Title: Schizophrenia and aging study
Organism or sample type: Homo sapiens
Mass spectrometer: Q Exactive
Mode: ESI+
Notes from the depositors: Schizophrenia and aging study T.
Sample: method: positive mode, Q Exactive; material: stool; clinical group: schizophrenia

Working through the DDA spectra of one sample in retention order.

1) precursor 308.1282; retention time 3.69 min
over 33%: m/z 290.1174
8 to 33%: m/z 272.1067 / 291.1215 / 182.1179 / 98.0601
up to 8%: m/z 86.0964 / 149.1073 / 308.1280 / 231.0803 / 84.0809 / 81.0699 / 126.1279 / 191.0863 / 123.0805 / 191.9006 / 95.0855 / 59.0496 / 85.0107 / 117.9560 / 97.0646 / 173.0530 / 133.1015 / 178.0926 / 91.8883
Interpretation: Formula only (level 4): C19H17NO3, [M+H]+.
Assigned peaks: 308.1280: C19H18NO3+ precursor | 290.1174: C19H16NO2+ loss of H2O | 272.1067: C19H14NO+ loss of 2 H2O | 231.0803: C17H11O+ loss of C2H7NO2 | 98.0601: C5H8NO+ | 84.0809: C5H10N+ | 81.0699: C6H9+

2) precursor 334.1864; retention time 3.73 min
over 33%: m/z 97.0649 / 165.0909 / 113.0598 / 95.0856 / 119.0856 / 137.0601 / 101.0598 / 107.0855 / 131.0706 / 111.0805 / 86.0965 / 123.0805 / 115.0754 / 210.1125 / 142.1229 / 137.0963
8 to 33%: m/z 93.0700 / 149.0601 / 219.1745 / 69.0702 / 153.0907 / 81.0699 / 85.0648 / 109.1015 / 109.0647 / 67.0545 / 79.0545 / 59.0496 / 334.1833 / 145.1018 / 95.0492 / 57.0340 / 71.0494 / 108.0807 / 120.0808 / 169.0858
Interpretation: Composition C15H28NO7+; not identified further. (p = 0.98).
Assigned peaks: 334.1833: C15H28NO7+ precursor | 169.0858: C9H13O3+ | 165.0909: C10H13O2+ | 153.0907: C9H13O2+ | 149.0601: C9H9O2+ | 145.1018: C11H13+ | 137.0963: C9H13O+ | 137.0601: C8H9O2+ | 131.0706: C6H11O3+ | 123.0805: C8H11O+ | 119.0856: C9H11+ | 115.0754: C6H11O2+ | 113.0598: C6H9O2+ | 111.0805: C7H11O+ | 109.1015: C8H13+ | 109.0647: C7H9O+ | 107.0855: C8H11+ | 101.0598: C5H9O2+ | 97.0649: C6H9O+ | 95.0856: C7H11+ | 95.0492: C6H7O+ | 93.0700: C7H9+ | 85.0648: C5H9O+ | 81.0699: C6H9+ | 79.0545: C6H7+ | 71.0494: C4H7O+ | 69.0702: C5H9+ | 67.0545: C5H7+ | 59.0496: C3H7O+ | 57.0340: C3H5O+

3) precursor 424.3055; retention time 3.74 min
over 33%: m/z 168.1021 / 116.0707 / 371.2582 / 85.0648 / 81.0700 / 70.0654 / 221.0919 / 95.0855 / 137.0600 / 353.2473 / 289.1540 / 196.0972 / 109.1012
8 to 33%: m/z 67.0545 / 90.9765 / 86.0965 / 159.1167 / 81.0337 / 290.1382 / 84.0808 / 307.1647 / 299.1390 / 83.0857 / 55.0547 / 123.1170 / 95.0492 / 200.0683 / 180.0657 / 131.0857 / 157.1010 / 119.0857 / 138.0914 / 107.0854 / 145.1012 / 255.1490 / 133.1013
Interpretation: Composition C24H42NO5+; not identified further. (p = 1.00).
Assigned peaks: 371.2582: C24H35O3+ loss of 2 H2O + NH3 | 353.2473: C24H33O2+ loss of H9NO3 | 200.0683: C9H12O5+• | 196.0972: C10H14NO3+ | 180.0657: C9H10NO3+ | 168.1021: C9H14NO2+ | 159.1167: C12H15+ | 157.1010: C12H13+ | 145.1012: C11H13+ | 137.0600: C8H9O2+ | 133.1013: C10H13+ | 131.0857: C10H11+ | 123.1170: C9H15+ | 119.0857: C9H11+ | 109.1012: C8H13+ | 107.0854: C8H11+ | 95.0855: C7H11+ | 95.0492: C6H7O+ | 85.0648: C5H9O+ | 83.0857: C6H11+ | 81.0700: C6H9+ | 81.0337: C5H5O+ | 67.0545: C5H7+ | 55.0547: C4H7+

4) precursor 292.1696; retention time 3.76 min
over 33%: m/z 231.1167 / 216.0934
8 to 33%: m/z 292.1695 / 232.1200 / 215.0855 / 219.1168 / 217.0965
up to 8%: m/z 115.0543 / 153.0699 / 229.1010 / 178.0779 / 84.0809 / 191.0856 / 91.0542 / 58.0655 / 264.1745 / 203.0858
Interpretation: Composition C20H22NO+; not identified further. Likely class: Dibenzocycloheptenes. (p = 0.97).
Assigned peaks: 292.1695: C20H22NO+ precursor | 264.1745: C19H22N+ loss of CO | 231.1167: C18H15+ loss of C2H7NO | 229.1010: C18H13+ loss of C2H9NO | 219.1168: C17H15+ loss of C3H7NO | 216.0934: C17H12+• | 215.0855: C17H11+ loss of C3H11NO | 203.0858: C16H11+ loss of C4H11NO | 191.0856: C15H11+ | 153.0699: C12H9+ | 115.0543: C9H7+ | 91.0542: C7H7+ | 84.0809: C5H10N+ | 58.0655: C3H8N+

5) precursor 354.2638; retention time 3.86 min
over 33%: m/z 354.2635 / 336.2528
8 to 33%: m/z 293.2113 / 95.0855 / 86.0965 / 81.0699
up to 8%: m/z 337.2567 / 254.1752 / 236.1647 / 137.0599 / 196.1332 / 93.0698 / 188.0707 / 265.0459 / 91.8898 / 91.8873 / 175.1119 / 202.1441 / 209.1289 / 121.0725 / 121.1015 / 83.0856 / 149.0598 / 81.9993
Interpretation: Composition C20H36NO4+; not identified further. (p = 0.98).
Assigned peaks: 354.2635: C20H36NO4+ precursor | 336.2528: C20H34NO3+ loss of H2O | 293.2113: C18H29O3+ loss of C2H7NO | 254.1752: C14H24NO3+ | 236.1647: C14H22NO2+ | 202.1441: C10H20NO3+ | 196.1332: C11H18NO2+ | 175.1119: C12H15O+ | 149.0598: C9H9O2+ | 137.0599: C8H9O2+ | 121.1015: C9H13+ | 95.0855: C7H11+ | 93.0698: C7H9+ | 86.0965: C5H12N+ | 83.0856: C6H11+ | 81.0699: C6H9+

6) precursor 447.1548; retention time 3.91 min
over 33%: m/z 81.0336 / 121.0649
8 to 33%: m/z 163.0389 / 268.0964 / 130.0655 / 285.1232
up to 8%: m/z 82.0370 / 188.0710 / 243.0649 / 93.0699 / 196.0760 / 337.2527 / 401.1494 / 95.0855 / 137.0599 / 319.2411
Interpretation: Likely formula C25H22N2O6 ([M+H]+, ion C25H23N2O6+). Likely class: Carboxylic acids and derivatives. (p = 0.94).
Possible structures for C25H22N2O6 [M+H]+ (probability): 22% O=C(O)C(Cc1c[nH]c2ccccc12)N(Cc1ccco1)C(=O)C=Cc1ccc(O)c(O)c1 (in silico) | 78% other
Assigned peaks: 285.1232: C16H17N2O3+ | 268.0964: C16H14NO3+ | 243.0649: C14H11O4+ | 196.0760: C13H10NO+ | 188.0710: C11H10NO2+ | 163.0389: C9H7O3+ | 130.0655: C9H8N+ | 121.0649: C8H9O+ | 93.0699: C7H9+ | 81.0336: C5H5O+

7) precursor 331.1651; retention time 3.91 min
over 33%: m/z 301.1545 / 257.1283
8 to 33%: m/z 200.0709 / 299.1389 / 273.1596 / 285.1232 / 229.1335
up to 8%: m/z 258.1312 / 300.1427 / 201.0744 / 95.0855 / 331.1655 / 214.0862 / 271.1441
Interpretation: Ion formula probably C18H23N2O4+. (p = 0.78).
Assigned peaks: 331.1655: C18H23N2O4+ precursor | 301.1545: C17H21N2O3+ loss of CH2O | 299.1389: C17H19N2O3+ loss of CH4O | 285.1232: C16H17N2O3+ loss of C2H6O | 273.1596: C16H21N2O2+ loss of C2H2O2 | 257.1283: C15H17N2O2+ loss of C3H6O2 | 229.1335: C14H17N2O+ | 200.0709: C12H10NO2+

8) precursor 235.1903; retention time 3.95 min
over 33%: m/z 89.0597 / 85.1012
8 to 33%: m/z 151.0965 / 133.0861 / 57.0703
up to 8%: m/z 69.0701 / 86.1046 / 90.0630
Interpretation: Composition C12H27O4+; not identified further. Likely class: Organooxygen compounds. (p = 1.00).
Assigned peaks: 151.0965: C6H15O4+ loss of C6H12 | 133.0861: C6H13O3+ | 89.0597: C4H9O2+ | 85.1012: C6H13+ | 69.0701: C5H9+ | 57.0703: C4H9+

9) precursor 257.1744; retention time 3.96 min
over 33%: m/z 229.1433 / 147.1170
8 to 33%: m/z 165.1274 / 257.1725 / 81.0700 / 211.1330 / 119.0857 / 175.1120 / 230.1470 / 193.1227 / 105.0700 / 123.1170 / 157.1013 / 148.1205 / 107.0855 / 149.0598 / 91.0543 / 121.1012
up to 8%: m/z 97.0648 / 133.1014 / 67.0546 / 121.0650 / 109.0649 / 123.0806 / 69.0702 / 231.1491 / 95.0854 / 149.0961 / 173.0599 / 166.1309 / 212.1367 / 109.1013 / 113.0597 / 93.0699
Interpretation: Likely formula C14H24O4 ([M+H]+, ion C14H25O4+). Likely class: Fatty Acyls. (p = 0.95).
Assigned peaks: 257.1725: C14H25O4+ precursor | 229.1433: C12H21O4+ loss of C2H4 | 211.1330: C12H19O3+ loss of C2H6O | 193.1227: C12H17O2+ loss of C2H8O2 | 175.1120: C12H15O+ loss of C2H10O3 | 165.1274: C11H17O+ loss of C3H8O3 | 157.1013: C12H13+ | 147.1170: C11H15+ | 133.1014: C10H13+ | 123.1170: C9H15+ | 123.0806: C8H11O+ | 121.1012: C9H13+ | 121.0650: C8H9O+ | 119.0857: C9H11+ | 109.0649: C7H9O+ | 107.0855: C8H11+ | 105.0700: C8H9+ | 97.0648: C6H9O+ | 95.0854: C7H11+ | 91.0543: C7H7+ | 81.0700: C6H9+ | 69.0702: C5H9+ | 67.0546: C5H7+

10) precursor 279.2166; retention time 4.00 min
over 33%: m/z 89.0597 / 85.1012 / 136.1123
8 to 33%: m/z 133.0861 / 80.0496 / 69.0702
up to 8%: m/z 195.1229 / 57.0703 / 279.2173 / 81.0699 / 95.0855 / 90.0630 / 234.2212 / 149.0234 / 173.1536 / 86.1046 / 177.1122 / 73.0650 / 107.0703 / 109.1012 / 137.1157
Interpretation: Likely formula C14H30O5 ([M+H]+, ion C14H31O5+). Likely class: Organooxygen compounds. (p = 0.95).
Possible structures for C14H30O5 [M+H]+ (probability): 12% 2-[2-[2-(2-hexoxyethoxy)ethoxy]ethoxy]ethanol, CCCCCCOCCOCCOCCOCCO (in silico) | 10% 2-[2-[2-[2-(4-methylpentoxy)ethoxy]ethoxy]ethoxy]ethanol, CC(C)CCCOCCOCCOCCOCCO | 5% 2-[2-[2-[2-(3-methylpentoxy)ethoxy]ethoxy]ethoxy]ethanol, CCC(C)CCOCCOCCOCCOCCO | 73% other
Assigned peaks: 279.2173: C14H31O5+ precursor | 195.1229: C8H19O5+ loss of C6H12 | 133.0861: C6H13O3+ | 95.0855: C7H11+ | 89.0597: C4H9O2+ | 85.1012: C6H13+ | 81.0699: C6H9+ | 69.0702: C5H9+ | 57.0703: C4H9+

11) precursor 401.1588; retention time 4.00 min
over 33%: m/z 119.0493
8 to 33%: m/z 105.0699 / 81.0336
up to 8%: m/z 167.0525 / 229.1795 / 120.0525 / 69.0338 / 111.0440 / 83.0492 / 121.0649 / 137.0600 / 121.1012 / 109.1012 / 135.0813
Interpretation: Likely formula C22H24O7 ([M+H]+, ion C22H25O7+). Likely class: Benzene and substituted derivatives. (p = 0.92).
Assigned peaks: 119.0493: C8H7O+ | 111.0440: C6H7O2+ | 105.0699: C8H9+ | 81.0336: C5H5O+ | 69.0338: C4H5O+

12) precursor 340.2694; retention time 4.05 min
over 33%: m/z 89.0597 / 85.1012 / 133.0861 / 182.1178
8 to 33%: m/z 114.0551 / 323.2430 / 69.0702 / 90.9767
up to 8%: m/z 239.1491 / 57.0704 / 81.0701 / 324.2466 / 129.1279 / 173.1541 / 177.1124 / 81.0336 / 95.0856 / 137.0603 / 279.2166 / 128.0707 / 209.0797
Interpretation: Composition C16H38NO6+; not identified further. Likely class: Organooxygen compounds. (p = 1.00).
Assigned peaks: 323.2430: C16H35O6+ loss of NH3 | 239.1491: C10H23O6+ | 182.1178: C10H16NO2+ | 177.1124: C8H17O4+ | 173.1541: C10H21O2+ | 133.0861: C6H13O3+ | 129.1279: C8H17O+ | 89.0597: C4H9O2+ | 85.1012: C6H13+ | 81.0701: C6H9+ | 81.0336: C5H5O+ | 69.0702: C5H9+ | 57.0704: C4H9+

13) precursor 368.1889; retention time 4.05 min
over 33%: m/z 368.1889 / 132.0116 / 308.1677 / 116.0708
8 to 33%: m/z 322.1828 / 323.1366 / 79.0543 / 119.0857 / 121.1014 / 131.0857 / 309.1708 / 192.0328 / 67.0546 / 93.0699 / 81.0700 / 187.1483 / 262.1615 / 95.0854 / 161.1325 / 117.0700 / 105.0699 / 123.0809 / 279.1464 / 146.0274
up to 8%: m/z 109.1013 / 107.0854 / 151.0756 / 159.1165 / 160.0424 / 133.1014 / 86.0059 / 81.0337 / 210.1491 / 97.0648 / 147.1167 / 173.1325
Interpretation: Likely formula C19H29NO4S ([M+H]+, ion C19H30NO4S+). (p = 0.88).
Assigned peaks: 368.1889: C19H30NO4S+ precursor | 322.1828: C18H28NO2S+ loss of CH2O2 | 308.1677: C17H26NO2S+ loss of C2H4O2 | 279.1464: C15H21NO4+• | 210.1491: C12H20NO2+ | 192.0328: C6H10NO4S+ | 187.1483: C14H19+ | 173.1325: C13H17+ | 161.1325: C12H17+ | 160.0424: C6H10NO2S+ | 159.1165: C12H15+ | 151.0756: C9H11O2+ | 147.1167: C11H15+ | 146.0274: C5H8NO2S+ | 133.1014: C10H13+ | 132.0116: C4H6NO2S+ | 131.0857: C10H11+ | 123.0809: C8H11O+ | 121.1014: C9H13+ | 119.0857: C9H11+ | 117.0700: C9H9+ | 116.0708: C5H10NO2+ | 109.1013: C8H13+ | 107.0854: C8H11+ | 105.0699: C8H9+ | 97.0648: C6H9O+ | 95.0854: C7H11+ | 93.0699: C7H9+ | 86.0059: C3H4NS+ | 81.0700: C6H9+ | 81.0337: C5H5O+ | 79.0543: C6H7+ | 67.0546: C5H7+

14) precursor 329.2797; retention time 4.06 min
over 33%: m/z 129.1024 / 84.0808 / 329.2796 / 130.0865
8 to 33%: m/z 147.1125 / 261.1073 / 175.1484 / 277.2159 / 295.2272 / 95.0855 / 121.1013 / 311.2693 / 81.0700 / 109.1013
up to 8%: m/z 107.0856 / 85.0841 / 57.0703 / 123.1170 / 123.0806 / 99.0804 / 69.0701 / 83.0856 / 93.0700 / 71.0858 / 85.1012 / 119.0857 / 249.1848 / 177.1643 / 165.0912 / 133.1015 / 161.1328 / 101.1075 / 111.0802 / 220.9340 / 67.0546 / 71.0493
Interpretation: Likely formula C18H36N2O3 ([M+H]+, ion C18H37N2O3+). Likely class: Carboxylic acids and derivatives. (p = 0.76).
Possible structures for C18H36N2O3 [M+H]+ (probability): 28% Lys-C12:0, CCCCCCCCCCCC(=O)NC(CCCCN)C(=O)O | 5% Lauroyl Lysine, CCCCCCCCCCCC(=O)NCCCCC(N)C(=O)O | 67% other
Assigned peaks: 329.2796: C18H37N2O3+ precursor | 311.2693: C18H35N2O2+ loss of H2O | 177.1643: C13H21+ | 175.1484: C13H19+ | 165.0912: C10H13O2+ | 161.1328: C12H17+ | 147.1125: C6H15N2O2+ | 133.1015: C10H13+ | 130.0865: C6H12NO2+ | 129.1024: C6H13N2O+ | 123.1170: C9H15+ | 123.0806: C8H11O+ | 121.1013: C9H13+ | 119.0857: C9H11+ | 111.0802: C7H11O+ | 109.1013: C8H13+ | 107.0856: C8H11+ | 101.1075: C5H13N2+ | 99.0804: C6H11O+ | 95.0855: C7H11+ | 93.0700: C7H9+ | 85.1012: C6H13+ | 84.0808: C5H10N+ | 83.0856: C6H11+ | 81.0700: C6H9+ | 71.0858: C5H11+ | 71.0493: C4H7O+ | 69.0701: C5H9+ | 67.0546: C5H7+ | 57.0703: C4H9+

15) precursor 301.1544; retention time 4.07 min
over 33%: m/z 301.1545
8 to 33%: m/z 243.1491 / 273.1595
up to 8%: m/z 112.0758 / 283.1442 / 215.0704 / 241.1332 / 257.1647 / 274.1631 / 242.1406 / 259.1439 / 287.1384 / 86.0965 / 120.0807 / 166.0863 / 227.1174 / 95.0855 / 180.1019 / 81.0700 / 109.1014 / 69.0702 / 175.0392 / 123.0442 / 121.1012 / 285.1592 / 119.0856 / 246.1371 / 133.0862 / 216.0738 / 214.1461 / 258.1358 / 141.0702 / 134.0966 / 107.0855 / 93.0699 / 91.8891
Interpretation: Composition C17H21N2O3+; not identified further. (p = 0.92).
Assigned peaks: 301.1545: C17H21N2O3+ precursor | 287.1384: C16H19N2O3+ loss of CH2 | 283.1442: C17H19N2O2+ loss of H2O | 273.1595: C16H21N2O2+ loss of CO | 259.1439: C15H19N2O2+ loss of C2H2O | 257.1647: C16H21N2O+ loss of CO2 | 243.1491: C15H19N2O+ loss of C2H2O2 | 242.1406: C15H18N2O+• | 241.1332: C15H17N2O+ loss of C2H4O2 | 227.1174: C14H15N2O+ loss of C3H6O2 | 215.0704: C13H11O3+ loss of C4H10N2 | 180.1019: C10H14NO2+ | 175.0392: C10H7O3+ | 166.0863: C9H12NO2+ | 141.0702: C11H9+ | 134.0966: C9H12N+ | 123.0442: C7H7O2+ | 121.1012: C9H13+ | 120.0807: C8H10N+ | 119.0856: C9H11+ | 112.0758: C6H10NO+ | 109.1014: C8H13+ | 107.0855: C8H11+ | 95.0855: C7H11+ | 93.0699: C7H9+ | 86.0965: C5H12N+ | 81.0700: C6H9+ | 69.0702: C5H9+

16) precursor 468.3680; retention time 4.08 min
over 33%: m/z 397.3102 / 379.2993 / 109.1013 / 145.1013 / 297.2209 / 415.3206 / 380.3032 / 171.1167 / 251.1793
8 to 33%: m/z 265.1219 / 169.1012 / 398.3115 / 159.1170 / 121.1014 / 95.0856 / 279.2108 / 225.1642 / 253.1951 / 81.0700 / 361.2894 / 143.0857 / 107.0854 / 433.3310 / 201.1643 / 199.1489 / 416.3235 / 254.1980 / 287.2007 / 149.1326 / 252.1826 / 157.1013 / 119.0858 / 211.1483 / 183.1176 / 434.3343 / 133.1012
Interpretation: Likely formula C27H46O5 ([M+NH4]+, ion C27H50NO5+). Likely class: Steroids and steroid derivatives. (p = 0.94).
Assigned peaks: 433.3310: C27H45O4+ loss of H2O + NH3 | 415.3206: C27H43O3+ loss of 2 H2O + NH3 | 397.3102: C27H41O2+ loss of H9NO3 | 379.2993: C27H39O+ loss of H11NO4 | 253.1951: C19H25+ | 251.1793: C19H23+ | 225.1642: C17H21+ | 211.1483: C16H19+ | 201.1643: C15H21+ | 199.1489: C15H19+ | 183.1176: C14H15+ | 171.1167: C13H15+ | 169.1012: C13H13+ | 159.1170: C12H15+ | 157.1013: C12H13+ | 149.1326: C11H17+ | 145.1013: C11H13+ | 143.0857: C11H11+ | 133.1012: C10H13+ | 121.1014: C9H13+ | 119.0858: C9H11+ | 109.1013: C8H13+ | 107.0854: C8H11+ | 95.0856: C7H11+ | 81.0700: C6H9+

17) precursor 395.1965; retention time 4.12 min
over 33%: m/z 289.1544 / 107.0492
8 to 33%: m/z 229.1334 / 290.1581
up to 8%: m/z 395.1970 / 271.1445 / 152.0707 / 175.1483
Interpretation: Likely formula C23H26N2O4 ([M+H]+, ion C23H27N2O4+). (p = 0.96).
Assigned peaks: 395.1970: C23H27N2O4+ precursor | 289.1544: C16H21N2O3+ | 271.1445: C16H19N2O2+ | 229.1334: C14H17N2O+ | 175.1483: C13H19+ | 152.0707: C8H10NO2+ | 107.0492: C7H7O+

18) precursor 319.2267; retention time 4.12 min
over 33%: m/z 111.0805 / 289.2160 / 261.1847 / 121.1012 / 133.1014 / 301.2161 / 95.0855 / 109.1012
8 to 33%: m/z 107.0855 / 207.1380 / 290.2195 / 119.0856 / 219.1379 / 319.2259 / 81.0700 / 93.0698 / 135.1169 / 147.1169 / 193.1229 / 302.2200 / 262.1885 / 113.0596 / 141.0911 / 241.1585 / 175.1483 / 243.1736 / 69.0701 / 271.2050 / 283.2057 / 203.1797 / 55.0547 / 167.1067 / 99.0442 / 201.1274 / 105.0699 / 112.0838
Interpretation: Level 3: related to the [M+H-H2O]+ ion of 14-deoxyandrographolide, C=C1CCC2C(C)(CO)C(O)CCC2(C)C1CCC1=CCOC1=O, with +H2 (+2.0157 Da). Ion formula C20H31O3+. Treat the relationship as a lead only.
Assigned peaks: 319.2259: C20H31O3+ precursor | 301.2161: C20H29O2+ loss of H2O | 289.2160: C19H29O2+ loss of CH2O | 261.1847: C17H25O2+ loss of C3H6O | 241.1585: C17H21O+ loss of C3H10O2 | 219.1379: C14H19O2+ | 207.1380: C13H19O2+ | 193.1229: C12H17O2+ | 147.1169: C11H15+ | 135.1169: C10H15+ | 133.1014: C10H13+ | 121.1012: C9H13+ | 119.0856: C9H11+ | 111.0805: C7H11O+ | 109.1012: C8H13+ | 107.0855: C8H11+ | 105.0699: C8H9+ | 95.0855: C7H11+ | 93.0698: C7H9+ | 81.0700: C6H9+
